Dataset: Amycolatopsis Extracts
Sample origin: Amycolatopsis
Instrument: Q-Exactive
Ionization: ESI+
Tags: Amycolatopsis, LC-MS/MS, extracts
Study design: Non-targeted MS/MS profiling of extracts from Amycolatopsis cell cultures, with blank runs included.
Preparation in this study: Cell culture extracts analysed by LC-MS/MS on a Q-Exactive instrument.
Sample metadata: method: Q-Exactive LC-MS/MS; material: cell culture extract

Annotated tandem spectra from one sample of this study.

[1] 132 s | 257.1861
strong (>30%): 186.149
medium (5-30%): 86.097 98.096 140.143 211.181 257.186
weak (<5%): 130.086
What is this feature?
Ion C13H25N2O3+, likely [M+H]+ of C13H24N2O3; structure open.
Assigned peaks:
m/z 257.186 precursor
m/z 211.181 C12H23N2O+ (CH2O2 lost)
m/z 186.149 C10H20NO2+ (C3H5NO lost)
m/z 140.143 C9H18N+
m/z 130.086 C6H12NO2+
m/z 98.096 C6H12N+
m/z 86.097 C5H12N+

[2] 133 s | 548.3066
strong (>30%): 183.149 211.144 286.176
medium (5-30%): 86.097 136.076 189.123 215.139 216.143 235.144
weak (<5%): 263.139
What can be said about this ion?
The ion is C27H42N5O7+.
Assigned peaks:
m/z 286.176 C13H24N3O4+
m/z 263.139 C14H19N2O3+
m/z 235.144 C13H19N2O2+
m/z 215.139 C10H19N2O3+
m/z 211.144 C11H19N2O2+
m/z 189.123 C8H17N2O3+
m/z 183.149 C10H19N2O+
m/z 136.076 C8H10NO+
m/z 86.097 C5H12N+

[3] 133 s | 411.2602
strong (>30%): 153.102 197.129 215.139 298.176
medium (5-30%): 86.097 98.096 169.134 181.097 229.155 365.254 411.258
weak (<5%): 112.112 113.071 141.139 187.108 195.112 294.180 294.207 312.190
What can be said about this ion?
Ion C20H35N4O5+, likely [M+H]+ of C20H34N4O5; structure open.
Assigned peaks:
m/z 411.258 precursor
m/z 365.254 C19H33N4O3+ (CH2O2 lost)
m/z 298.176 C14H24N3O4+
m/z 229.155 C11H21N2O3+
m/z 215.139 C10H19N2O3+
m/z 197.129 C10H17N2O2+
m/z 181.097 C9H13N2O2+
m/z 169.134 C9H17N2O+
m/z 153.102 C8H13N2O+
m/z 141.139 C8H17N2+
m/z 98.096 C6H12N+
m/z 86.097 C5H12N+

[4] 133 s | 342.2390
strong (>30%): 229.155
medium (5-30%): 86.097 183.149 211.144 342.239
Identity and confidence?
[M+H]+ of diprotin A (C17H31N3O4); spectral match. CCC(C)C(N)C(=O)N1CCCC1C(=O)NC(C(=O)O)C(C)CC A positional isomer or stereoisomer could give the same spectrum.
Assigned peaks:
m/z 342.239 precursor
m/z 229.155 C11H21N2O3+
m/z 211.144 C11H19N2O2+
m/z 183.149 C10H19N2O+
m/z 86.097 C5H12N+

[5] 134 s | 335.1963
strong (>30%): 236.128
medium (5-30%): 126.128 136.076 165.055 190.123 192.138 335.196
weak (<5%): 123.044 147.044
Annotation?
Ion C18H27N2O4+, likely [M+H]+ of C18H26N2O4; structure open. Likely class: Carboxylic acids and derivatives.
Assigned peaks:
m/z 335.196 precursor
m/z 236.128 C13H18NO3+ (C5H9NO lost)
m/z 192.138 C12H18NO+
m/z 190.123 C12H16NO+
m/z 165.055 C9H9O3+
m/z 136.076 C8H10NO+
m/z 126.128 C8H16N+

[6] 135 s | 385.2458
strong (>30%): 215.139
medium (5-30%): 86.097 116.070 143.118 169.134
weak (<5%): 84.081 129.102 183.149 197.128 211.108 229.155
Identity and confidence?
Ion C18H33N4O5+, likely [M+H]+ of C18H32N4O5; structure open. Likely class: Polypeptides.
Candidates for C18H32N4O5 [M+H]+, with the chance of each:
CC(C)CC(NC(=O)CN)C(=O)N1CCCC1C(=O)NC(C(=O)O)C(C)C (in silico) (9%)
CCC(C)C(NC(=O)CN)C(=O)N1CCCC1C(=O)NC(C(=O)O)C(C)C (in silico) (8%)
none of these (83%)
Assigned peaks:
m/z 215.139 C10H19N2O3+
m/z 211.108 C10H15N2O3+
m/z 169.134 C9H17N2O+
m/z 143.118 C7H15N2O+
m/z 129.102 C6H13N2O+
m/z 116.070 C5H10NO2+
m/z 86.097 C5H12N+

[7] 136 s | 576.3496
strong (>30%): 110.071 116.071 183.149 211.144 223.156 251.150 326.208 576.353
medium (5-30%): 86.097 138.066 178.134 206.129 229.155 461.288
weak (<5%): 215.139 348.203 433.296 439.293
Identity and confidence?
Ion C28H46N7O6+, likely [M+H]+ of C28H45N7O6; structure open.
Candidates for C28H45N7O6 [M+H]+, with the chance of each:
CC(C)CC(NC(=O)C1CCCN1C(=O)C(CC(C)C)NC(=O)C(N)Cc1cnc[nH]1)C(=O)N1CCCC1C(=O)O (30%)
CC(C)CC(N)C(=O)NC(Cc1cnc[nH]1)C(=O)N1CCCC1C(=O)NC(CC(C)C)C(=O)N1CCCC1C(=O)O (in silico) (4%)
none of these (66%)
Assigned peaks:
m/z 576.353 precursor
m/z 229.155 C11H21N2O3+
m/z 223.156 C11H19N4O+
m/z 211.144 C11H19N2O2+
m/z 206.129 C11H16N3O+
m/z 183.149 C10H19N2O+
m/z 178.134 C10H16N3+
m/z 138.066 C6H8N3O+
m/z 116.071 C5H10NO2+
m/z 110.071 C5H8N3+
m/z 86.097 C5H12N+

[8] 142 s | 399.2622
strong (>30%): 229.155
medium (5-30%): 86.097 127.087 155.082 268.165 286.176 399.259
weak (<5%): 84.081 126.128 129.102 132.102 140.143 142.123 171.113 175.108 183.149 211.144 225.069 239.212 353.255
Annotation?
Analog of diprotin A (CCC(C)C(N)C(=O)N1CCCC1C(=O)NC(C(=O)O)C(C)CC); mass difference +57.0215, +C2H3NO. Ion C19H35N4O5+, neutral C19H34N4O5. The link is tentative.
Assigned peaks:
m/z 399.259 precursor
m/z 286.176 C13H24N3O4+
m/z 268.165 C13H22N3O3+
m/z 229.155 C11H21N2O3+
m/z 211.144 C11H19N2O2+
m/z 183.149 C10H19N2O+
m/z 175.108 C7H15N2O3+
m/z 155.082 C7H11N2O2+
m/z 132.102 C6H14NO2+
m/z 129.102 C6H13N2O+
m/z 127.087 C6H11N2O+
m/z 86.097 C5H12N+
m/z 84.081 C5H10N+

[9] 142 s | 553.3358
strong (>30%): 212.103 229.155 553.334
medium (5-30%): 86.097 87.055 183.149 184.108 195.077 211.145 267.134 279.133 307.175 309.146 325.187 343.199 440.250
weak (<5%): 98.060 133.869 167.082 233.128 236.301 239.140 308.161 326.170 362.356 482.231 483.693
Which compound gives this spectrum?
Ion C26H45N6O7+, likely [M+H]+ of C26H44N6O7; structure open.
Assigned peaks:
m/z 553.334 precursor
m/z 440.250 C20H34N5O6+
m/z 343.199 C15H27N4O5+
m/z 326.170 C15H24N3O5+
m/z 325.187 C15H25N4O4+
m/z 309.146 C15H21N2O5+
m/z 267.134 C13H19N2O4+
m/z 239.140 C12H19N2O3+
m/z 229.155 C11H21N2O3+
m/z 212.103 C9H14N3O3+
m/z 211.145 C11H19N2O2+
m/z 195.077 C9H11N2O3+
m/z 184.108 C8H14N3O2+
m/z 183.149 C10H19N2O+
m/z 167.082 C8H11N2O2+
m/z 87.055 C3H7N2O+
m/z 86.097 C5H12N+

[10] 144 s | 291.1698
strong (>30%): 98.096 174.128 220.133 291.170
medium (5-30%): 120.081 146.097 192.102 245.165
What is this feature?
The ion is C16H23N2O3+.
Assigned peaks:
m/z 291.170 precursor
m/z 245.165 C15H21N2O+ (CH2O2 lost)
m/z 220.133 C13H18NO2+ (C3H5NO lost)
m/z 192.102 C11H14NO2+ (C5H9NO lost)
m/z 174.128 C12H16N+
m/z 146.097 C10H12N+
m/z 120.081 C8H10N+
m/z 98.096 C6H12N+

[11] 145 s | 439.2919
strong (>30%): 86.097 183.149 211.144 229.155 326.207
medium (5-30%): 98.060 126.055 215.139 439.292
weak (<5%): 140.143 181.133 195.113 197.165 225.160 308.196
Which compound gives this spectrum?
Ion C22H39N4O5+, likely [M+H]+ of C22H38N4O5; structure open. Likely class: Polypeptides.
Candidates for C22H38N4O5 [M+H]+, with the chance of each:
CC(C)CC(N)C(=O)N1CCCC1C(=O)N1CCCC1C(=O)NC(CC(C)C)C(=O)O (12%)
CCC(C)C(NC(=O)C1CCCN1C(=O)C1CCCN1C(=O)C(N)CC(C)C)C(=O)O (in silico) (7%)
CCC(C)C(N)C(=O)N1CCCC1C(=O)N1CCCC1C(=O)NC(C(=O)O)C(C)CC (in silico) (4%)
none of these (77%)
Assigned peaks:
m/z 439.292 precursor
m/z 326.207 C16H28N3O4+
m/z 229.155 C11H21N2O3+
m/z 215.139 C10H19N2O3+
m/z 211.144 C11H19N2O2+
m/z 197.165 C11H21N2O+
m/z 195.113 C10H15N2O2+
m/z 183.149 C10H19N2O+
m/z 181.133 C10H17N2O+
m/z 126.055 C6H8NO2+
m/z 98.060 C5H8NO+
m/z 86.097 C5H12N+

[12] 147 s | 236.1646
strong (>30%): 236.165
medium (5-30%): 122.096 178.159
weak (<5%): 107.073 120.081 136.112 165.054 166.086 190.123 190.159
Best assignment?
Ion C14H22NO2+, likely [M+H]+ of C14H21NO2; structure open.
Assigned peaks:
m/z 236.165 precursor
m/z 190.159 C13H20N+ (CH2O2 lost)
m/z 190.123 C12H16NO+ (C2H6O lost)
m/z 178.159 C12H20N+ (C2H2O2 lost)
m/z 166.086 C9H12NO2+ (C5H10 lost)
m/z 136.112 C9H14N+
m/z 122.096 C8H12N+
m/z 120.081 C8H10N+

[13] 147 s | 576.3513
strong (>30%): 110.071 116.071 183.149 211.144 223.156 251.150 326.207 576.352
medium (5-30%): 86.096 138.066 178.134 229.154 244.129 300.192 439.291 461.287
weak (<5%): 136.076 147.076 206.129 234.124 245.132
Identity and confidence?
Ion C28H46N7O6+, likely [M+H]+ of C28H45N7O6; structure open. Likely class: Polypeptides.
Candidates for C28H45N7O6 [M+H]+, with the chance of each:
CC(C)CC(NC(=O)C1CCCN1C(=O)C(CC(C)C)NC(=O)C(N)Cc1cnc[nH]1)C(=O)N1CCCC1C(=O)O (30%)
CC(C)CC(N)C(=O)NC(Cc1cnc[nH]1)C(=O)N1CCCC1C(=O)NC(CC(C)C)C(=O)N1CCCC1C(=O)O (in silico) (4%)
none of these (66%)
Assigned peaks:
m/z 576.352 precursor
m/z 439.291 C22H39N4O5+
m/z 244.129 C10H18N3O4+
m/z 229.154 C11H21N2O3+
m/z 223.156 C11H19N4O+
m/z 211.144 C11H19N2O2+
m/z 206.129 C11H16N3O+
m/z 183.149 C10H19N2O+
m/z 178.134 C10H16N3+
m/z 138.066 C6H8N3O+
m/z 116.071 C5H10NO2+
m/z 110.071 C5H8N3+
m/z 86.096 C5H12N+

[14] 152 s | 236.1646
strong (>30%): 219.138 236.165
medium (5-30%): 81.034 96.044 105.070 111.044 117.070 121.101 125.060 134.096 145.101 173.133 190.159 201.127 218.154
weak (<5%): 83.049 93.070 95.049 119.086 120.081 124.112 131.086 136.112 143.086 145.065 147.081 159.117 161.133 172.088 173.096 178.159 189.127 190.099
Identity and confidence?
Ion C14H22NO2+, likely [M+H]+ of C14H21NO2; structure open.
Candidates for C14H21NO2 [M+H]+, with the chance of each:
CCC1=CC2C3CC1CC3C2(CN)CC(=O)O (6%)
CCC1=CC2CC3C(C2)C(CN)(CC(=O)O)C13 (4%)
none of these (90%)
Assigned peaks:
m/z 236.165 precursor
m/z 219.138 C14H19O2+ (NH3 lost)
m/z 218.154 C14H20NO+ (H2O lost)
m/z 201.127 C14H17O+ (H2O + NH3 lost)
m/z 190.159 C13H20N+ (CH2O2 lost)
m/z 173.133 C13H17+ (CH5NO2 lost)
m/z 145.101 C11H13+ (C3H9NO2 lost)
m/z 134.096 C9H12N+
m/z 131.086 C10H11+
m/z 125.060 C7H9O2+
m/z 121.101 C9H13+
m/z 120.081 C8H10N+
m/z 117.070 C9H9+
m/z 111.044 C6H7O2+
m/z 105.070 C8H9+
m/z 96.044 C5H6NO+
m/z 93.070 C7H9+
m/z 81.034 C5H5O+

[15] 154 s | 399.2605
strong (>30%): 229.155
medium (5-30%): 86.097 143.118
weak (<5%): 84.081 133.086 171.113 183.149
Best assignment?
Ion C19H35N4O5+, likely [M+H]+ of C19H34N4O5; structure open.
Assigned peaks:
m/z 229.155 C11H21N2O3+
m/z 143.118 C7H15N2O+
m/z 86.097 C5H12N+

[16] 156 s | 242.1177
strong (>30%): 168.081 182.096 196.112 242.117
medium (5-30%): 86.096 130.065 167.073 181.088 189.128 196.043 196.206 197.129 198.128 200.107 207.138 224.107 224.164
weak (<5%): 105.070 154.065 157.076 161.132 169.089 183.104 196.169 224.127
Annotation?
The ion is C15H16NO2+.
Assigned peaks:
m/z 242.117 precursor
m/z 224.107 C15H14NO+ (H2O lost)
m/z 200.107 C13H14NO+ (C2H2O lost)
m/z 198.128 C14H16N+ (CO2 lost)
m/z 196.112 C14H14N+ (CH2O2 lost)
m/z 182.096 C13H12N+ (C2H4O2 lost)
m/z 168.081 C12H10N+ (C3H6O2 lost)
m/z 167.073 C12H9N+•
m/z 130.065 C9H8N+

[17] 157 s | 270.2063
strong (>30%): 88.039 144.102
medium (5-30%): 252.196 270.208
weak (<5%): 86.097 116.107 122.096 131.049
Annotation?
Ion C15H28NO3+, likely [M+H]+ of C15H27NO3; structure open.
Candidates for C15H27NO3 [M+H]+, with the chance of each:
CC(C)CC(NCCC(=O)C1CCCCC1)C(=O)O (in silico) (24%)
none of these (76%)
Assigned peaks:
m/z 270.208 precursor
m/z 252.196 C15H26NO2+ (H2O lost)
m/z 144.102 C7H14NO2+
m/z 88.039 C3H6NO2+

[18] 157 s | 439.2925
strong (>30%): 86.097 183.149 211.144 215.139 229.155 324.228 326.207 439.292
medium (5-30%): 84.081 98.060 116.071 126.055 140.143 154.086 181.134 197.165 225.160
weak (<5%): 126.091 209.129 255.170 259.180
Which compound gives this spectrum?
Ion C22H39N4O5+, likely [M+H]+ of C22H38N4O5; structure open.
Candidates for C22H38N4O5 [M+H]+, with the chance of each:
CC(C)CC(N)C(=O)N1CCCC1C(=O)N1CCCC1C(=O)NC(CC(C)C)C(=O)O (12%)
CCC(C)C(NC(=O)C1CCCN1C(=O)C1CCCN1C(=O)C(N)CC(C)C)C(=O)O (in silico) (7%)
CCC(C)C(N)C(=O)N1CCCC1C(=O)N1CCCC1C(=O)NC(C(=O)O)C(C)CC (in silico) (4%)
none of these (77%)
Assigned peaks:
m/z 439.292 precursor
m/z 326.207 C16H28N3O4+
m/z 324.228 C17H30N3O3+
m/z 229.155 C11H21N2O3+
m/z 225.160 C12H21N2O2+
m/z 215.139 C10H19N2O3+
m/z 211.144 C11H19N2O2+
m/z 197.165 C11H21N2O+
m/z 183.149 C10H19N2O+
m/z 181.134 C10H17N2O+
m/z 154.086 C8H12NO2+
m/z 140.143 C9H18N+
m/z 126.055 C6H8NO2+
m/z 116.071 C5H10NO2+
m/z 98.060 C5H8NO+
m/z 86.097 C5H12N+
m/z 84.081 C5H10N+
